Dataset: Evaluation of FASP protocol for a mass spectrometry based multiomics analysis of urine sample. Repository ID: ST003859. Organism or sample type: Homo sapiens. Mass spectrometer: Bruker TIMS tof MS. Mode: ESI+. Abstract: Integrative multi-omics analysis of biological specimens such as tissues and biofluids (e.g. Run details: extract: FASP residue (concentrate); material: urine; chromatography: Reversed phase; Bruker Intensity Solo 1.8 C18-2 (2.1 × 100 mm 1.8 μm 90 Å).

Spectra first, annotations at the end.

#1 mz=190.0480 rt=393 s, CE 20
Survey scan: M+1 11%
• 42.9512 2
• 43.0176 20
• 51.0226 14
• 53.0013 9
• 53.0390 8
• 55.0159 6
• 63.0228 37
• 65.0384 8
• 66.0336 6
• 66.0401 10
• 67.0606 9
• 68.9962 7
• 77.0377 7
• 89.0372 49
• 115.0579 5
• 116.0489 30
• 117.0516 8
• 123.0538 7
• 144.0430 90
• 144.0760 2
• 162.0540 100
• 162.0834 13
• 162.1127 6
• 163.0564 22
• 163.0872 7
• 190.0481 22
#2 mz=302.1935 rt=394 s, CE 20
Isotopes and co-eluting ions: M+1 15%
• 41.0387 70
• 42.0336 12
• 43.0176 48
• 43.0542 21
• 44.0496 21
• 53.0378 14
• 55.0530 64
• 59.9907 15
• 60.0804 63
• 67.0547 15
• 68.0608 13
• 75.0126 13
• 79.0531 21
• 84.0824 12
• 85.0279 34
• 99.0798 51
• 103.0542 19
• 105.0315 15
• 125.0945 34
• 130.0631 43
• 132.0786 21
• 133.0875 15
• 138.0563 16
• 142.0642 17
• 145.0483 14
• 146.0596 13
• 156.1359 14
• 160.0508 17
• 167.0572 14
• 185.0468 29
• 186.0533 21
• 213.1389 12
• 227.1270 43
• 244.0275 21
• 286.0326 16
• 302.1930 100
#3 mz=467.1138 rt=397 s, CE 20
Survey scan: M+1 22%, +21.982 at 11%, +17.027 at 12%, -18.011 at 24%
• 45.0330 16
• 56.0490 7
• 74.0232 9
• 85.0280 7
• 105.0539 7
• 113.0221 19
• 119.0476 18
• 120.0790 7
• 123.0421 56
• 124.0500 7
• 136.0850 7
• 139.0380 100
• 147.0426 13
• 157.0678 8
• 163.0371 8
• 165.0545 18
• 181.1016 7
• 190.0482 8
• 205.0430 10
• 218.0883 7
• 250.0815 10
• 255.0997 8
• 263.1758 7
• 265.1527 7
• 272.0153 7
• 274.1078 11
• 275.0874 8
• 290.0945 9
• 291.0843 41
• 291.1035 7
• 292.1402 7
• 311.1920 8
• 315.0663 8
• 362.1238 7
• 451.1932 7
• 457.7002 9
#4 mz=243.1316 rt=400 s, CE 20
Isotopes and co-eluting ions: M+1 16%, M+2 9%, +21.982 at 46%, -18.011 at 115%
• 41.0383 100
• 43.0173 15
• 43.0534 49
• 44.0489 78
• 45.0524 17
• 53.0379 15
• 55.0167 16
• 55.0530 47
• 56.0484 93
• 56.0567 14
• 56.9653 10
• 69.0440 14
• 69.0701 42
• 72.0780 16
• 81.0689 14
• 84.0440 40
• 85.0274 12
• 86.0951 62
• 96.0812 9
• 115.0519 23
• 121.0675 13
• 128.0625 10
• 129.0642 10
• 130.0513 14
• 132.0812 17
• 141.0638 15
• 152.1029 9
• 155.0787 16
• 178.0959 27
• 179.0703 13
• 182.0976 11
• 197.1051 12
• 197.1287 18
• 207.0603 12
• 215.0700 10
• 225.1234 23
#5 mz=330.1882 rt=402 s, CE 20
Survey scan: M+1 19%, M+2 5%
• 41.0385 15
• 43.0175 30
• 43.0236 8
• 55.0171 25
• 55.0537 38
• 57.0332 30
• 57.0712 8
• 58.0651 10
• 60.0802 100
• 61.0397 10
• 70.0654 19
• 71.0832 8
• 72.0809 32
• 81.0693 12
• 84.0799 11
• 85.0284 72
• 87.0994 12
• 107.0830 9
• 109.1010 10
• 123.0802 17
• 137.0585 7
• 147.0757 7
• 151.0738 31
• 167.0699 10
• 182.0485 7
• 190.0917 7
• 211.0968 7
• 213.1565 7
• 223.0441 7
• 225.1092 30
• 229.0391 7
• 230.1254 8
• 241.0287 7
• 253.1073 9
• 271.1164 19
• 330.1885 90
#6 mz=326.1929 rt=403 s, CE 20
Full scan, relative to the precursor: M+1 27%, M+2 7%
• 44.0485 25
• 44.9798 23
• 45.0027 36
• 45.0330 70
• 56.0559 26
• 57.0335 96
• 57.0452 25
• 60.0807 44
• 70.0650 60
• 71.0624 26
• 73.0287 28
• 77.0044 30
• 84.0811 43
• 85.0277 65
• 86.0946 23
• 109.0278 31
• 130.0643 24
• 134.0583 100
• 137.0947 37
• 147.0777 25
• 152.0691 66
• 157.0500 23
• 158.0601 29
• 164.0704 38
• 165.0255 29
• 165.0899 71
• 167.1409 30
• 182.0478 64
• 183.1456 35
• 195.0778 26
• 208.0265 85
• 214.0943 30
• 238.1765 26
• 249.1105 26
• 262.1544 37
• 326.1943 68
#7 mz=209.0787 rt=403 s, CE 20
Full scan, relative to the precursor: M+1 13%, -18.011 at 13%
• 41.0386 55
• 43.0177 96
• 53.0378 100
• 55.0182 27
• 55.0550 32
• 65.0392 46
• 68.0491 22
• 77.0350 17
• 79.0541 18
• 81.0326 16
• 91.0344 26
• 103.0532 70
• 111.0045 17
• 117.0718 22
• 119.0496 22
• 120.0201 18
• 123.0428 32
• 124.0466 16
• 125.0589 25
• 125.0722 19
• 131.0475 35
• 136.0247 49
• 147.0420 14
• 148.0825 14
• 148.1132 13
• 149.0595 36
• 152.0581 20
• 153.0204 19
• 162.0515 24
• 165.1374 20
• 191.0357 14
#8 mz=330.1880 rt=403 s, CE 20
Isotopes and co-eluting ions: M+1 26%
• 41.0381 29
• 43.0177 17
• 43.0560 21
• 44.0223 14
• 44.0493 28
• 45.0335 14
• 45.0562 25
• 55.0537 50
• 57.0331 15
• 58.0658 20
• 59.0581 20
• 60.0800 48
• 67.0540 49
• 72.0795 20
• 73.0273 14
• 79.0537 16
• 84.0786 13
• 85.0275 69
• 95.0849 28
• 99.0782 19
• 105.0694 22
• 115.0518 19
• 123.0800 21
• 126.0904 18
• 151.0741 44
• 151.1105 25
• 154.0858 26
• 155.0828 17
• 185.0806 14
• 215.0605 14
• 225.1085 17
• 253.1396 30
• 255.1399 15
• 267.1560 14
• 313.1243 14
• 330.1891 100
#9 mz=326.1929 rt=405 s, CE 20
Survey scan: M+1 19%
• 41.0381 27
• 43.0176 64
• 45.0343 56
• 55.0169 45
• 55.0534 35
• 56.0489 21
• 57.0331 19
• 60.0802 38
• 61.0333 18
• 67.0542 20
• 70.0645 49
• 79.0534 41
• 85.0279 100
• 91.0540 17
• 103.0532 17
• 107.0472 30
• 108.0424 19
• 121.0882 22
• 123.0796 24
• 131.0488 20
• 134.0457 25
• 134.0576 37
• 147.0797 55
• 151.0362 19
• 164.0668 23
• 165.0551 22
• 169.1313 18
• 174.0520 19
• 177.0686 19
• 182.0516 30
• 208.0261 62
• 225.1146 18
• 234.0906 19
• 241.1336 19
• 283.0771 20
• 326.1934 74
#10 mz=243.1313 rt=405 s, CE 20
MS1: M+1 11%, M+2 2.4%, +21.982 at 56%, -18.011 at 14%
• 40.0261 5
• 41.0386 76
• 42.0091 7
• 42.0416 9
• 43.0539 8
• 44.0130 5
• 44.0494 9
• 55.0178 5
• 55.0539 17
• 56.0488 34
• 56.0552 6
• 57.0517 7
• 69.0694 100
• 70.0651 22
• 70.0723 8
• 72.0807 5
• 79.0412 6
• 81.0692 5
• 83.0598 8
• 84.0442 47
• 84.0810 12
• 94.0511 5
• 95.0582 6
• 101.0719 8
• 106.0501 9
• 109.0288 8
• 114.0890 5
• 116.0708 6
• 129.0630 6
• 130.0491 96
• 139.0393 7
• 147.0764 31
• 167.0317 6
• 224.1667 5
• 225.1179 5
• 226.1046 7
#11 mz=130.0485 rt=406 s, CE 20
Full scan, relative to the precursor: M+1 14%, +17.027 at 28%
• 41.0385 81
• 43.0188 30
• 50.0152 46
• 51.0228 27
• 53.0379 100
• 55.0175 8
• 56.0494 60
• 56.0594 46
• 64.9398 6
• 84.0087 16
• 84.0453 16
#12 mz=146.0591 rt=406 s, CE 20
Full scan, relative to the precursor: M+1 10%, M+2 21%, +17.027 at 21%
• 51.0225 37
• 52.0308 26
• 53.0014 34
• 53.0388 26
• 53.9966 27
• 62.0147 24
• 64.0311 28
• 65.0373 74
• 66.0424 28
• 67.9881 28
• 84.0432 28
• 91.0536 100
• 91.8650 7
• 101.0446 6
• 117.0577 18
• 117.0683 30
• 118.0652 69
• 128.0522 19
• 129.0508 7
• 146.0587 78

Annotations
1 (190.0480): Likely formula C10H7NO3 ([M+H]+, ion C10H8NO3+).
Chance of each structure for C10H7NO3 [M+H]+: 0.30 Kynurenic acid, O=C(O)c1cc(=O)c2ccccc2[nH]1; 0.15 8-hydroxy-2-quinolinecarboxylic acid, O=C(O)c1ccc2cccc(O)c2n1; 0.08 7-oxo-6H-quinoline-2-carboxylic acid, O=C1C=c2nc(C(=O)O)ccc2=CC1; 0.47 not listed
Fragment ions: m/z 43.0176 C2H3O+; m/z 51.0226 C4H3+; m/z 53.0013 C3HO+; m/z 53.0390 C4H5+; m/z 63.0228 C5H3+; m/z 65.0384 C5H5+; m/z 66.0336 C4H4N+; m/z 68.9962 C3HO2+; m/z 77.0377 C6H5+; m/z 89.0372 C7H5+; m/z 116.0489 C8H6N+; m/z 144.0430 C9H6NO+; m/z 162.0540 C9H8NO2+; m/z 190.0481 precursor
2 (302.1935): [M+H]+ of CAR 8:1;O, C15H27NO5 (rule-based lipid annotation).
Fragment ions: m/z 41.0387 C3H5+; m/z 42.0336 C2H4N+; m/z 43.0176 C2H3O+; m/z 43.0542 C3H7+; m/z 44.0496 C2H6N+; m/z 53.0378 C4H5+; m/z 55.0530 C4H7+; m/z 60.0804 C3H10N+; m/z 67.0547 C5H7+; m/z 79.0531 C6H7+; m/z 85.0279 C4H5O2+; m/z 99.0798 C6H11O+; m/z 103.0542 C8H7+; m/z 125.0945 C8H13O+; m/z 133.0875 C9H11N+•; m/z 142.0642 C10H8N+; m/z 145.0483 C6H9O4+; m/z 146.0596 C9H8NO+; m/z 160.0508 C10H8O2+•; m/z 227.1270 C12H19O4+; m/z 302.1930 precursor
3 (467.1138): Composition C21H23O12+; not identified further. Class: Flavonoids.
Fragment ions: m/z 45.0330 C2H5O+; m/z 85.0280 C4H5O2+; m/z 105.0539 C4H9O3+; m/z 113.0221 C5H5O3+; m/z 119.0476 C8H7O+; m/z 139.0380 C7H7O3+; m/z 147.0426 C9H7O2+; m/z 163.0371 C9H7O3+; m/z 255.0997 C16H15O3+; m/z 291.0843 C15H15O6+
4 (243.1316): Composition C11H19N2O4+; not identified further. Class: Carboxylic acids and derivatives. Confidence 0.95.
Fragment ions: m/z 41.0383 C3H5+; m/z 43.0173 C2H3O+; m/z 43.0534 C3H7+; m/z 44.0489 C2H6N+; m/z 53.0379 C4H5+; m/z 55.0167 C3H3O+; m/z 55.0530 C4H7+; m/z 56.0484 C3H6N+; m/z 69.0440 C3H5N2+; m/z 69.0701 C5H9+; m/z 81.0689 C6H9+; m/z 84.0440 C4H6NO+; m/z 85.0274 C4H5O2+; m/z 86.0951 C5H12N+; m/z 129.0642 C5H9N2O2+; m/z 130.0513 C8H6N2+•
5 (330.1882): CAR 9:2;O2, C16H27NO6, [M+H]+; acylcarnitine by its class-specific fragments.
Fragment ions: m/z 41.0385 C3H5+; m/z 43.0175 C2H3O+; m/z 55.0171 C3H3O+; m/z 55.0537 C4H7+; m/z 57.0332 C3H5O+; m/z 58.0651 C3H8N+; m/z 60.0802 C3H10N+; m/z 70.0654 C4H8N+; m/z 72.0809 C4H10N+; m/z 81.0693 C6H9+; m/z 84.0799 C5H10N+; m/z 85.0284 C4H5O2+; m/z 109.1010 C8H13+; m/z 123.0802 C8H11O+; m/z 137.0585 C8H9O2+; m/z 151.0738 C9H11O2+; m/z 167.0699 C9H11O3+; m/z 271.1164 C13H19O6+; m/z 330.1885 precursor
6 (326.1929): acylcarnitine; CAR 10:3;O; C17H27NO5; [M+H]+.
Fragment ions: m/z 44.0485 C2H6N+; m/z 45.0330 C2H5O+; m/z 57.0335 C3H5O+; m/z 60.0807 C3H10N+; m/z 70.0650 C4H8N+; m/z 73.0287 C3H5O2+; m/z 84.0811 C5H10N+; m/z 85.0277 C4H5O2+; m/z 109.0278 C6H5O2+; m/z 130.0643 C9H8N+; m/z 134.0583 C8H8NO+; m/z 137.0947 C9H13O+; m/z 152.0691 C8H10NO2+; m/z 164.0704 C9H10NO2+; m/z 165.0899 C10H13O2+; m/z 167.1409 C11H19O+; m/z 249.1105 C14H17O4+; m/z 262.1544 C16H22O3+•; m/z 326.1943 precursor
7 (209.0787): Composition C11H13O4+; not identified further. Confidence 0.98.
Fragment ions: m/z 41.0386 C3H5+; m/z 43.0177 C2H3O+; m/z 53.0378 C4H5+; m/z 55.0182 C3H3O+; m/z 79.0541 C6H7+; m/z 81.0326 C5H5O+; m/z 103.0532 C8H7+; m/z 120.0201 C7H4O2+•; m/z 123.0428 C7H7O2+; m/z 125.0589 C7H9O2+; m/z 131.0475 C9H7O+; m/z 147.0420 C9H7O2+; m/z 149.0595 C9H9O2+
8 (330.1880): Lipid: CAR 9:2;O2 (C16H27NO6, [M+H]+).
Fragment ions: m/z 41.0381 C3H5+; m/z 43.0177 C2H3O+; m/z 44.0493 C2H6N+; m/z 45.0335 C2H5O+; m/z 55.0537 C4H7+; m/z 57.0331 C3H5O+; m/z 60.0800 C3H10N+; m/z 67.0540 C5H7+; m/z 72.0795 C4H10N+; m/z 73.0273 C3H5O2+; m/z 79.0537 C6H7+; m/z 85.0275 C4H5O2+; m/z 95.0849 C7H11+; m/z 105.0694 C8H9+; m/z 123.0800 C8H11O+; m/z 126.0904 C7H12NO+; m/z 151.0741 C9H11O2+; m/z 151.1105 C10H15O+; m/z 154.0858 C8H12NO2+; m/z 330.1891 precursor
9 (326.1929): [M+H]+ of CAR 10:3;O, C17H27NO5 (rule-based lipid annotation).
Fragment ions: m/z 41.0381 C3H5+; m/z 43.0176 C2H3O+; m/z 55.0169 C3H3O+; m/z 55.0534 C4H7+; m/z 56.0489 C3H6N+; m/z 57.0331 C3H5O+; m/z 60.0802 C3H10N+; m/z 67.0542 C5H7+; m/z 70.0645 C4H8N+; m/z 79.0534 C6H7+; m/z 85.0279 C4H5O2+; m/z 91.0540 C7H7+; m/z 103.0532 C8H7+; m/z 121.0882 C8H11N+•; m/z 123.0796 C8H11O+; m/z 131.0488 C9H7O+; m/z 147.0797 C10H11O+; m/z 165.0551 C12H7N+•; m/z 177.0686 C14H9+; m/z 326.1934 precursor
10 (243.1313): Likely formula C11H18N2O4 ([M+H]+, ion C11H19N2O4+). Class: Carboxylic acids and derivatives.
Fragment ions: m/z 41.0386 C3H5+; m/z 43.0539 C3H7+; m/z 44.0130 CH2NO+; m/z 44.0494 C2H6N+; m/z 55.0178 C3H3O+; m/z 55.0539 C4H7+; m/z 56.0488 C3H6N+; m/z 69.0694 C5H9+; m/z 70.0651 C4H8N+; m/z 72.0807 C4H10N+; m/z 81.0692 C6H9+; m/z 83.0598 C4H7N2+; m/z 84.0442 C4H6NO+; m/z 84.0810 C5H10N+; m/z 116.0708 C5H10NO2+; m/z 130.0491 C5H8NO3+
11 (130.0485): Composition C5H8NO3+; not identified further. Possibly formed in the source.
Fragment ions: m/z 41.0385 C3H5+; m/z 50.0152 C4H2+•; m/z 51.0228 C4H3+; m/z 53.0379 C4H5+; m/z 55.0175 C3H3O+; m/z 56.0494 C3H6N+
12 (146.0591): Composition C9H8NO+; not identified further.
Fragment ions: m/z 51.0225 C4H3+; m/z 53.0014 C3HO+; m/z 53.0388 C4H5+; m/z 53.9966 C2NO+; m/z 64.0311 C5H4+•; m/z 65.0373 C5H5+; m/z 91.0536 C7H7+; m/z 118.0652 C8H8N+; m/z 146.0587 precursor
